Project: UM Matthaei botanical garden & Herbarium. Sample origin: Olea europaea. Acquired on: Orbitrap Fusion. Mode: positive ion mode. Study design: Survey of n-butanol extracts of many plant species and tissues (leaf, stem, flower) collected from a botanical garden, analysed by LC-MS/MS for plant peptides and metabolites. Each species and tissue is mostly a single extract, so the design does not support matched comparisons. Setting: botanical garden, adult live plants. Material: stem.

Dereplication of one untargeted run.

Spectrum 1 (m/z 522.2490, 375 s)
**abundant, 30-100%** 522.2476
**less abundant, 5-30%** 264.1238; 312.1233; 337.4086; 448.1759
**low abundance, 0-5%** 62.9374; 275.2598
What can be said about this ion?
Unknown.

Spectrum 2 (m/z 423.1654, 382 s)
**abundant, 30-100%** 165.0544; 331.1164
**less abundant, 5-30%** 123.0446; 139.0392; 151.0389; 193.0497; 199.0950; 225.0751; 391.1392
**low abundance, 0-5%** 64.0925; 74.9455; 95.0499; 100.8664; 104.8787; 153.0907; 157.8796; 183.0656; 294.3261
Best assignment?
Ion formula C21H27O9+; adduct and structure open. Estimated probability 0.94.
Annotated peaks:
- 123.0446 C7H7O2+
- 139.0392 C7H7O3+
- 151.0389 C8H7O3+
- 165.0544 C9H9O3+
- 183.0656 C9H11O4+
- 193.0497 C10H9O4+
- 225.0751 C11H13O5+ loss of C10H14O4
- 331.1164 C18H19O6+ loss of C3H8O3
- 391.1392 C20H23O8+ loss of CH4O

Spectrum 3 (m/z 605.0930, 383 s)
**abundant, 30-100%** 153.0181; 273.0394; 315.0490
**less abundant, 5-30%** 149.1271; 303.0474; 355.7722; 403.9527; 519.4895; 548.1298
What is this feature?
Not annotated.

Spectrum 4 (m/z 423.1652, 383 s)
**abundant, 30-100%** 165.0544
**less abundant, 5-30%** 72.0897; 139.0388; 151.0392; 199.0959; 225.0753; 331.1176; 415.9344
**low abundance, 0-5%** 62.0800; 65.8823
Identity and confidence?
Ion formula C21H27O9+; adduct and structure open. Estimated probability 0.94.
Annotated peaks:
- 139.0388 C7H7O3+
- 151.0392 C8H7O3+
- 165.0544 C9H9O3+
- 199.0959 C10H15O4+
- 225.0753 C11H13O5+ loss of C10H14O4
- 331.1176 C18H19O6+ loss of C3H8O3

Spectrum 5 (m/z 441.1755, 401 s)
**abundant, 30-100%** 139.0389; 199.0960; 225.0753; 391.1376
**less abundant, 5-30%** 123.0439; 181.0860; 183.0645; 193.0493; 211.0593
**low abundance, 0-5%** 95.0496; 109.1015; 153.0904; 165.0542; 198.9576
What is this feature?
Likely formula C21H28O10 ([M+H]+, ion C21H29O10+). Estimated probability 0.88.
Annotated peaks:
- 109.1015 C8H13+
- 123.0439 C7H7O2+
- 139.0389 C7H7O3+
- 181.0860 C10H13O3+
- 183.0645 C9H11O4+
- 193.0493 C10H9O4+
- 199.0960 C10H15O4+
- 211.0593 C10H11O5+
- 225.0753 C11H13O5+
- 391.1376 C20H23O8+ loss of CH6O2

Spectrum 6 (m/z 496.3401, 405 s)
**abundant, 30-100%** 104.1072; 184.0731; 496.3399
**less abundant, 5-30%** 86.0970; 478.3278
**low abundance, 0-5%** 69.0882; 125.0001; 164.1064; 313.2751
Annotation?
Lipid: LPC 16:0 (C24H50NO7P, [M+H]+). Branching and the place of the chain on the backbone are not determined.
Annotated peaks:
- 86.0970 C5H12N+
- 104.1072 C5H14NO+
- 184.0731 C5H15NO4P+
- 478.3278 C24H49NO6P+ loss of H2O
- 496.3399 precursor

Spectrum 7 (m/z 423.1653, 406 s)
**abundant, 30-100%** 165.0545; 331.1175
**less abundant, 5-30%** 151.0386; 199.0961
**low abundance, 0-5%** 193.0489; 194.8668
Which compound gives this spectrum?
Ion formula C21H27O9+; adduct and structure open. Likely class: Prenol lipids. Estimated probability 0.94.
Annotated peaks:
- 151.0386 C8H7O3+
- 165.0545 C9H9O3+
- 193.0489 C10H9O4+
- 199.0961 C10H15O4+
- 331.1175 C18H19O6+ loss of C3H8O3

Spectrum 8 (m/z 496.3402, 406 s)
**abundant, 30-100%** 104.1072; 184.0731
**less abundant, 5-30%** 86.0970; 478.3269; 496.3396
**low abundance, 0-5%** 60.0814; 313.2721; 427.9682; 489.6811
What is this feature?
lysophosphatidylcholine; LPC 16:0; C24H50NO7P; [M+H]+.
Annotated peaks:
- 86.0970 C5H12N+
- 104.1072 C5H14NO+
- 184.0731 C5H15NO4P+
- 478.3269 C24H49NO6P+ loss of H2O
- 496.3396 precursor

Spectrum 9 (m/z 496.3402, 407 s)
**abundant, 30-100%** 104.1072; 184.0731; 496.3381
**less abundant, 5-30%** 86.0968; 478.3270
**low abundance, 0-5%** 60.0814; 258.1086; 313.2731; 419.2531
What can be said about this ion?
lysophosphatidylcholine; LPC 16:0; C24H50NO7P; [M+H]+.
Annotated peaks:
- 86.0968 C5H12N+
- 104.1072 C5H14NO+
- 184.0731 C5H15NO4P+
- 478.3270 C24H49NO6P+ loss of H2O
- 496.3381 precursor

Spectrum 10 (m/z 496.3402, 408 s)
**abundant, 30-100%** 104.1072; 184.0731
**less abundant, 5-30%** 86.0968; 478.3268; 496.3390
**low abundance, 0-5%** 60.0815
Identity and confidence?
[M+H]+ of LPC 16:0, C24H50NO7P (rule-based lipid annotation).
Annotated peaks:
- 86.0968 C5H12N+
- 104.1072 C5H14NO+
- 184.0731 C5H15NO4P+
- 478.3268 C24H49NO6P+ loss of H2O
- 496.3390 precursor

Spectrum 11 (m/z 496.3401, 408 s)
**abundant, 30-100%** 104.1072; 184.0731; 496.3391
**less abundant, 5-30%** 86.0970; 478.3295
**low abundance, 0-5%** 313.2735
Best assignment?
[M+H]+ of LPC 16:0, C24H50NO7P (rule-based lipid annotation).
Annotated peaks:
- 86.0970 C5H12N+
- 104.1072 C5H14NO+
- 184.0731 C5H15NO4P+
- 478.3295 C24H49NO6P+ loss of H2O
- 496.3391 precursor

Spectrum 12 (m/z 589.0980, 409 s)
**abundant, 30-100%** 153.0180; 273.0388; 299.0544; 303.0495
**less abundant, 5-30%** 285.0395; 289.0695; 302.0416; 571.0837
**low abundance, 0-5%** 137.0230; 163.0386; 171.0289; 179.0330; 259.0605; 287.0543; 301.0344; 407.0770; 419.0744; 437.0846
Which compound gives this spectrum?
Ion formula C30H21O13+; adduct and structure open. Estimated probability 0.95.
Annotated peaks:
- 153.0180 C7H5O4+
- 171.0289 C7H7O5+
- 273.0388 C14H9O6+
- 285.0395 C15H9O6+
- 289.0695 C15H13O6+
- 299.0544 C16H11O6+
- 302.0416 C15H10O7+•
- 303.0495 C15H11O7+
- 407.0770 C22H15O8+ loss of C8H6O5
- 437.0846 C23H17O9+ loss of C7H4O4

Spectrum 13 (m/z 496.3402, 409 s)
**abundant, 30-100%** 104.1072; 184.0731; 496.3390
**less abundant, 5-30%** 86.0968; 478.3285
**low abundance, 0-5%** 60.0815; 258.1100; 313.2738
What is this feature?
lysophosphatidylcholine; LPC 16:0; C24H50NO7P; [M+H]+.
Annotated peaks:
- 86.0968 C5H12N+
- 104.1072 C5H14NO+
- 184.0731 C5H15NO4P+
- 478.3285 C24H49NO6P+ loss of H2O
- 496.3390 precursor

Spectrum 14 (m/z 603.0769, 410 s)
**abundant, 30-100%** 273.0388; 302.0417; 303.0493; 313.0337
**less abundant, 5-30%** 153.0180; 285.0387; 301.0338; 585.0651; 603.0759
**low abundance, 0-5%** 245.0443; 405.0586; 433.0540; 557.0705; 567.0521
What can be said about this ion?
Ion formula C30H19O14+; adduct and structure open. Likely class: Flavonoids. Estimated probability 0.99.
Annotated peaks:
- 153.0180 C7H5O4+
- 273.0388 C14H9O6+
- 285.0387 C15H9O6+
- 301.0338 C15H9O7+
- 302.0417 C15H10O7+•
- 303.0493 C15H11O7+
- 313.0337 C16H9O7+
- 405.0586 C22H13O8+ loss of C8H6O6
- 433.0540 C23H13O9+ loss of C7H6O5
- 585.0651 C30H17O13+ loss of H2O
- 603.0759 precursor

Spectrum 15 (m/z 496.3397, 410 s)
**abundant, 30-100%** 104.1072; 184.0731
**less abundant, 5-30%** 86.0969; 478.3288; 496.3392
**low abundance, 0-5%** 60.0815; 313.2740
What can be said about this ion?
Fragments are those of a lysophosphatidylcholine. Mass fits LPC 16:0, C24H50NO7P, as [M+H]+.
Annotated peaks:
- 86.0969 C5H12N+
- 104.1072 C5H14NO+
- 184.0731 C5H15NO4P+
- 478.3288 C24H49NO6P+ loss of H2O
- 496.3392 precursor

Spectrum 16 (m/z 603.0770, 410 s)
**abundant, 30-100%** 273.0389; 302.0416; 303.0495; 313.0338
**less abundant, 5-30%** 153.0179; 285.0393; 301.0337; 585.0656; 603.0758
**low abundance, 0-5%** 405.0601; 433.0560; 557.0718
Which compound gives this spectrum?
Ion formula C30H19O14+; adduct and structure open. Likely class: Flavonoids. Estimated probability 0.99.
Annotated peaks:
- 153.0179 C7H5O4+
- 273.0389 C14H9O6+
- 285.0393 C15H9O6+
- 301.0337 C15H9O7+
- 302.0416 C15H10O7+•
- 303.0495 C15H11O7+
- 313.0338 C16H9O7+
- 557.0718 C29H17O12+ loss of CH2O2
- 585.0656 C30H17O13+ loss of H2O
- 603.0758 precursor

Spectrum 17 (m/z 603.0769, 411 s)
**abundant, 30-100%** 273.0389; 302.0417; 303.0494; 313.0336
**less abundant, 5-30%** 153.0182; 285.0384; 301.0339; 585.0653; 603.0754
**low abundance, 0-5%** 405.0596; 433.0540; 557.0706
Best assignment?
Ion formula C30H19O14+; adduct and structure open. Likely class: Flavonoids. Estimated probability 0.99.
Annotated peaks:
- 153.0182 C7H5O4+
- 273.0389 C14H9O6+
- 285.0384 C15H9O6+
- 301.0339 C15H9O7+
- 302.0417 C15H10O7+•
- 303.0494 C15H11O7+
- 313.0336 C16H9O7+
- 585.0653 C30H17O13+ loss of H2O
- 603.0754 precursor

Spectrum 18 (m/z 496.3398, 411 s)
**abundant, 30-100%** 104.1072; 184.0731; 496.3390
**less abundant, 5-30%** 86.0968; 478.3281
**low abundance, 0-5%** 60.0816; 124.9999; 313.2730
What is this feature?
Level 3: LPC 16:0 | C24H50NO7P | [M+H]+.
Annotated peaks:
- 86.0968 C5H12N+
- 104.1072 C5H14NO+
- 184.0731 C5H15NO4P+
- 478.3281 C24H49NO6P+ loss of H2O
- 496.3390 precursor
